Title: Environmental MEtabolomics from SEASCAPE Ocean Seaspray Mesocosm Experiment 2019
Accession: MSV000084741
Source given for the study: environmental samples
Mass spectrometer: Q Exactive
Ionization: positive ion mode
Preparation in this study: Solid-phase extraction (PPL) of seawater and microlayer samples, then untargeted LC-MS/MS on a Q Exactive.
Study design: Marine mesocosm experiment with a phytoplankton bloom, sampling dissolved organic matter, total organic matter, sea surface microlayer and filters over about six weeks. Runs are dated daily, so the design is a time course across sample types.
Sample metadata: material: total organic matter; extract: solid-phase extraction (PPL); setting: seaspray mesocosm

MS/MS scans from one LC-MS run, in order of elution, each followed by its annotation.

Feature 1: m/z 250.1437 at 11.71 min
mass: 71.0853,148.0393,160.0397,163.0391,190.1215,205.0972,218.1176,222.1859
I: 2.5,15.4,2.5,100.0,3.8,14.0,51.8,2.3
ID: Peaks explained: 218.1176 C13H16NO2+, 163.0391 C9H7O3+, 148.0393 C8H6NO2+. The ion is C14H20NO3+.

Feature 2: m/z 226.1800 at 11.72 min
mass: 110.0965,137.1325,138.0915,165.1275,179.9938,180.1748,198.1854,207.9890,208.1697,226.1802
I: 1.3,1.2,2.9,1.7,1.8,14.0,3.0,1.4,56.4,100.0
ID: Main product ions: 208.1697 C13H22NO+, 198.1854 C12H24NO+, 180.1748 C12H22N+. Likely formula C13H23NO2 ([M+H]+, ion C13H24NO2+).

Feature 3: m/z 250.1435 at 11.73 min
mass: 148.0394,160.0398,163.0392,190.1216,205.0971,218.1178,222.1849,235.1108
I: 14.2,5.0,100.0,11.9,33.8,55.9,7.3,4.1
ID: Main product ions: 218.1178 C13H16NO2+, 163.0392 C9H7O3+. The ion is C14H20NO3+. Likely class: Benzene and substituted derivatives.

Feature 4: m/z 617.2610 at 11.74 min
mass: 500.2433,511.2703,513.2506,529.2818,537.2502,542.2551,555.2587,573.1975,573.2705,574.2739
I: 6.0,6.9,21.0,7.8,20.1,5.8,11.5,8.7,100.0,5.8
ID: Main product ions: 573.2705 C32H37N4O6+, 555.2587 C32H35N4O5+, 537.2502 C32H33N4O4+. Likely formula C33H36N4O8 ([M+H]+, ion C33H37N4O8+).

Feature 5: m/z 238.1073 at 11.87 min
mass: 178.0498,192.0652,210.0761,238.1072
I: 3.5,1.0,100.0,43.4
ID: The ion is C12H16NO4+.
Chance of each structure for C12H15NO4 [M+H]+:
- 5-O-ethyl 3-O-methyl 2,6-dimethylpyridine-3,5-dicarboxylate, CCOC(=O)c1cc(C(=O)OC)c(C)nc1C 0.21
- something else 0.79

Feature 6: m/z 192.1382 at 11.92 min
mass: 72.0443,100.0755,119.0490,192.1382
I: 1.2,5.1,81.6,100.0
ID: Main product ions: 119.0490 C8H7O+, 100.0755 C5H10NO+. The ion is C12H18NO+. Likely class: Benzene and substituted derivatives.

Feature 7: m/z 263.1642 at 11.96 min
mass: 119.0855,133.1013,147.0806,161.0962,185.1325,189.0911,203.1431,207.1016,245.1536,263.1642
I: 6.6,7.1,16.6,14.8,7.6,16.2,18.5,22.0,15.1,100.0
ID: Peaks explained: 207.1016 C12H15O3+, 203.1431 C14H19O+, 189.0911 C12H13O2+, 147.0806 C10H11O+. The ion is C16H23O3+.

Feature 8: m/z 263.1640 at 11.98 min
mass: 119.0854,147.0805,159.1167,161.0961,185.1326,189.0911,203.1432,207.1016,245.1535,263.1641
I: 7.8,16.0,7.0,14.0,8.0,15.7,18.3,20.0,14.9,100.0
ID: Main product ions: 207.1016 C12H15O3+, 203.1432 C14H19O+, 189.0911 C12H13O2+, 147.0805 C10H11O+. The ion is C16H23O3+.

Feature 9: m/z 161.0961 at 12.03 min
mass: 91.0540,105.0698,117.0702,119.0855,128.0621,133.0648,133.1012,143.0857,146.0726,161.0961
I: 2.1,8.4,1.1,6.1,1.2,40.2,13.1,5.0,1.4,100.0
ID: Assigned ions: 143.0857 C11H11+, 133.1012 C10H13+, 133.0648 C9H9O+, 119.0855 C9H11+, 105.0698 C8H9+, 91.0540 C7H7+. The ion is C11H13O+.

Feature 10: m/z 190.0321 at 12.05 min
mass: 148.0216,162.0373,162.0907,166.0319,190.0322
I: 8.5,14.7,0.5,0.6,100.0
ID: Fragments: 162.0373 C9H8NS+, 148.0216 C8H6NS+. The ion is C10H8NOS+.
Chance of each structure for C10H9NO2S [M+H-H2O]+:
- 3-(1,3-benzothiazol-2-yl)propanoic acid, O=C(O)CCc1nc2ccccc2s1 0.37
- something else 0.63

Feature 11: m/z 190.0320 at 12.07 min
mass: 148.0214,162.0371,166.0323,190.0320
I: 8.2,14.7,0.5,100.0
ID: Assigned ions: 162.0371 C9H8NS+, 148.0214 C8H6NS+. The ion is C10H8NOS+.
Chance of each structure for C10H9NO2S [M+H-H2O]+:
- 3-(1,3-benzothiazol-2-yl)propanoic acid, O=C(O)CCc1nc2ccccc2s1 0.37
- something else 0.63

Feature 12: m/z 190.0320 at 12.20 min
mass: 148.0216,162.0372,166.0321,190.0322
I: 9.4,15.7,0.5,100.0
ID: Fragment formulas: 162.0372 C9H8NS+, 148.0216 C8H6NS+. The ion is C10H8NOS+.
Chance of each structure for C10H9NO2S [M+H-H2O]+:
- 3-(1,3-benzothiazol-2-yl)propanoic acid, O=C(O)CCc1nc2ccccc2s1 0.37
- something else 0.63

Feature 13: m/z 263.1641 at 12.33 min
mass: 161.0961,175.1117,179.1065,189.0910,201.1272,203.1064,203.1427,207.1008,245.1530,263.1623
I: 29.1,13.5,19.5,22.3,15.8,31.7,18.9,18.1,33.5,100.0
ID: The ion is C16H23O3+.

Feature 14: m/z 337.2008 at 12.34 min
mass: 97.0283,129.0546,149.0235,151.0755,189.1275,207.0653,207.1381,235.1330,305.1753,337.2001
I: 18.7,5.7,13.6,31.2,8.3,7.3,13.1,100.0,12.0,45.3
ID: Likely formula C19H28O5 ([M+H]+, ion C19H29O5+).

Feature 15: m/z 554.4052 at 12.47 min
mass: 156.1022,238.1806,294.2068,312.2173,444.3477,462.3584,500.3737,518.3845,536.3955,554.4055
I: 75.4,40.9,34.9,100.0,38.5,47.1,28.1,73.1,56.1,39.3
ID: Fragment formulas: 536.3955 C31H54NO6+, 518.3845 C31H52NO5+, 312.2173 C17H30NO4+, 156.1022 C8H14NO2+. The ion is C31H56NO7+.

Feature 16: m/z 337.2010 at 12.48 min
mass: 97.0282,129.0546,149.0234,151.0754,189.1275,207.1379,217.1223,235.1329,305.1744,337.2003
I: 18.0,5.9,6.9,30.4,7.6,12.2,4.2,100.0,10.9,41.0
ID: Assigned ions: 235.1329 C14H19O3+, 151.0754 C9H11O2+. The ion is C19H29O5+.

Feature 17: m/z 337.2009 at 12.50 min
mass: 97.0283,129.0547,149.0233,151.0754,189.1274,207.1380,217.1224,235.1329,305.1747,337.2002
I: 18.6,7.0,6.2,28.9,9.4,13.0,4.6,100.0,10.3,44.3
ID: Assigned ions: 305.1747 C18H25O4+, 235.1329 C14H19O3+, 207.1380 C13H19O2+, 189.1274 C13H17O+, 151.0754 C9H11O2+, 97.0283 C5H5O2+. The ion is C19H29O5+.

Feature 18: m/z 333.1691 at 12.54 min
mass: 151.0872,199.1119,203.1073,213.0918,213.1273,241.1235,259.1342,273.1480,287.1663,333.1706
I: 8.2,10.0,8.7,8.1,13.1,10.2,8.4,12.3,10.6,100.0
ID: Main product ions: 273.1480 C17H21O3+, 213.1273 C15H17O+, 199.1119 C14H15O+. The ion is C19H25O5+.
Chance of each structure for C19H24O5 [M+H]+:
- COC(=O)C12C(=O)C3C4CC(CC4O)C3C(=O)C1C(C)C=CC2C 0.11
- COC(=O)C12C(=O)C3C4CC(O)C(C4)C3C(=O)C1C(C)C=CC2C 0.08
- something else 0.81

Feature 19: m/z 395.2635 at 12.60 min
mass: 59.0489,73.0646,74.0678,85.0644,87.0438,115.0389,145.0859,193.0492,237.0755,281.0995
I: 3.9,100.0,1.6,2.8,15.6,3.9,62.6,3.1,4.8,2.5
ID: Peaks explained: 145.0859 C7H13O3+, 73.0646 C4H9O+. Best ion formula, uncertain: C19H39O8+.

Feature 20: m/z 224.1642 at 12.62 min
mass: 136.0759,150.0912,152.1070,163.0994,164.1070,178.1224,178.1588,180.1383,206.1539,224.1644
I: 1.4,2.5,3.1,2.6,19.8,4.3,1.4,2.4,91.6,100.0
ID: Main product ions: 206.1539 C13H20NO+, 178.1224 C11H16NO+, 164.1070 C10H14NO+. Likely formula C13H21NO2 ([M+H]+, ion C13H22NO2+).

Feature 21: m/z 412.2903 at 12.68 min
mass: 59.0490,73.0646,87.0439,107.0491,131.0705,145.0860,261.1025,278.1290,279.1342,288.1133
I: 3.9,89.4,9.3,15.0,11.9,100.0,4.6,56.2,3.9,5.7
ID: Fragments: 145.0860 C7H13O3+, 73.0646 C4H9O+. Likely formula C19H38O8 ([M+NH4]+, ion C19H42NO8+).

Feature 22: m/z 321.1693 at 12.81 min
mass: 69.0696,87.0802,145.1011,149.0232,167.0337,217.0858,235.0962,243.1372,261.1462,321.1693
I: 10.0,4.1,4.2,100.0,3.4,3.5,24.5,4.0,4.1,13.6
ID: Peaks explained: 235.0962 C13H15O4+, 149.0232 C8H5O3+, 145.1011 C11H13+, 69.0696 C5H9+. Best ion formula, uncertain: C18H25O5+.
Chance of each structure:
- bis(3-hydroxy-2,2-dimethylpropyl) benzene-1,2-dicarboxylate, CC(C)(CO)COC(=O)c1ccccc1C(=O)OCC(C)(C)CO as [M+H-H2O]+ 0.06
- O=C1OCCCCCOCCCCCOC(=O)c2ccccc21 as [M+H]+ (in silico) 0.04
- something else 0.90

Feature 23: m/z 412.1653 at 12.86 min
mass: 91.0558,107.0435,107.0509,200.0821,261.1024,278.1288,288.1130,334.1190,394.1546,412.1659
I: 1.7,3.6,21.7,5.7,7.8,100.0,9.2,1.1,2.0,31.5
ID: Fragment formulas: 394.1546 C25H20N3O2+, 334.1190 C19H16N3O3+, 288.1130 C18H14N3O+, 278.1288 C17H16N3O+, 261.1024 C17H13N2O+, 200.0821 C11H10N3O+. [M+H]+ of Coelenteramide (C25H21N3O3); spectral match. OC(Cc1ccc(O)cc1)=Nc1ncc(-c2ccc(O)cc2)nc1Cc1ccccc1

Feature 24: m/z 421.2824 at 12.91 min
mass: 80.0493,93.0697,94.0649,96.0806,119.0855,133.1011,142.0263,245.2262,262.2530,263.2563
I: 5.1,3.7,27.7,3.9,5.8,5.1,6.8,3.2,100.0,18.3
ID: Main product ions: 262.2530 C18H32N+, 142.0263 C2H9NO4P+, 94.0649 C6H8N+. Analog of Sphingosyl PE (d18:1) (CCCCCCCCCCCCCC=CC(O)C(N)COP(=O)([O-])OCC[NH3+]); mass difference -2.0157, -H2. Formula C20H41N2O5P, [M+H]+. The scaffold is a hypothesis.

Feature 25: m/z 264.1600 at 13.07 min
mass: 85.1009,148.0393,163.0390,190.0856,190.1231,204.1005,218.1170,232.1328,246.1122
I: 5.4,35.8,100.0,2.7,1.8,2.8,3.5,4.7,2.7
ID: Assigned ions: 163.0390 C9H7O3+, 148.0393 C8H6NO2+, 85.1009 C6H13+. Likely formula C15H21NO3 ([M+H]+, ion C15H22NO3+). Likely class: Benzene and substituted derivatives.
Chance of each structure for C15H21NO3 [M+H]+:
- methyl 2-(hexylcarbamoyl)benzoate, CCCCCCNC(=O)c1ccccc1C(=O)OC 0.46
- something else 0.54

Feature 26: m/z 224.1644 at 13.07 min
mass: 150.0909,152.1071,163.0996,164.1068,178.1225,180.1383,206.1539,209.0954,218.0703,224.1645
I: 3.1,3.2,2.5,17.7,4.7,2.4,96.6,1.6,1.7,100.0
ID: Assigned ions: 206.1539 C13H20NO+, 164.1068 C10H14NO+. Likely formula C13H21NO2 ([M+H]+, ion C13H22NO2+).

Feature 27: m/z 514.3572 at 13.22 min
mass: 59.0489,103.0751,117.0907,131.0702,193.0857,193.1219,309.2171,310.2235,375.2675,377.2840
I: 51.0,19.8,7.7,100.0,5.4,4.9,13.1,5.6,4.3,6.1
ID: Fragments: 193.1219 C12H17O2+, 193.0857 C11H13O3+, 131.0702 C6H11O3+, 117.0907 C6H13O2+, 103.0751 C5H11O2+, 59.0489 C3H7O+. Likely formula C24H48O10 ([M+NH4]+, ion C24H52NO10+).
Chance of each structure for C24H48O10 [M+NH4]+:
- CC(O)COC(C)COC(C)COC(C)COC(C)COC(C)COC(C)COC(C)C(=O)O (in silico) 0.16
- CC(O)COC(C)COC(C)COC(C)C(=O)OC(C)COC(C)COC(C)COC(C)CO 0.08
- CC(O)COC(C)COC(C)COC(C)COC(C)COC(C)COC(C)COCCC(=O)O 0.04
- something else 0.72

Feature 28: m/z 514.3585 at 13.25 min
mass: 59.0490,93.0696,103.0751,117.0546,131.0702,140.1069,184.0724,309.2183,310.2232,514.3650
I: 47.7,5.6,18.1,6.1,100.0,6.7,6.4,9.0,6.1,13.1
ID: Main product ions: 131.0702 C6H11O3+, 59.0490 C3H7O+. Likely formula C24H48O10 ([M+NH4]+, ion C24H52NO10+).
Chance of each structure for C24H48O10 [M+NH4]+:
- CC(O)COC(C)COC(C)COC(C)COC(C)COC(C)COC(C)COC(C)C(=O)O (in silico) 0.16
- CC(O)COC(C)COC(C)COC(C)C(=O)OC(C)COC(C)COC(C)COC(C)CO 0.08
- CC(O)COC(C)COC(C)COC(C)COC(C)COC(C)COC(C)COCCC(=O)O 0.04
- something else 0.72

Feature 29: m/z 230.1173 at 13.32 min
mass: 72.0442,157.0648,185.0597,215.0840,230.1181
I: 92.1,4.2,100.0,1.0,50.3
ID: Fragment formulas: 185.0597 C12H9O2+, 72.0442 C3H6NO+. Likely formula C14H15NO2 ([M+H]+, ion C14H16NO2+).
Chance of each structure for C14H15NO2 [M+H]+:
- Cc1oc(-c2ccccc2)cc1C(=O)N(C)C (in silico) 0.15
- something else 0.85

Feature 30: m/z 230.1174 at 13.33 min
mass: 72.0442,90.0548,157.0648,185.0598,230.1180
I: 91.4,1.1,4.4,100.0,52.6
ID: Assigned ions: 185.0598 C12H9O2+, 72.0442 C3H6NO+. Likely formula C14H15NO2 ([M+H]+, ion C14H16NO2+).
Chance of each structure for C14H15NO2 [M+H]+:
- Cc1oc(-c2ccccc2)cc1C(=O)N(C)C (in silico) 0.15
- something else 0.85
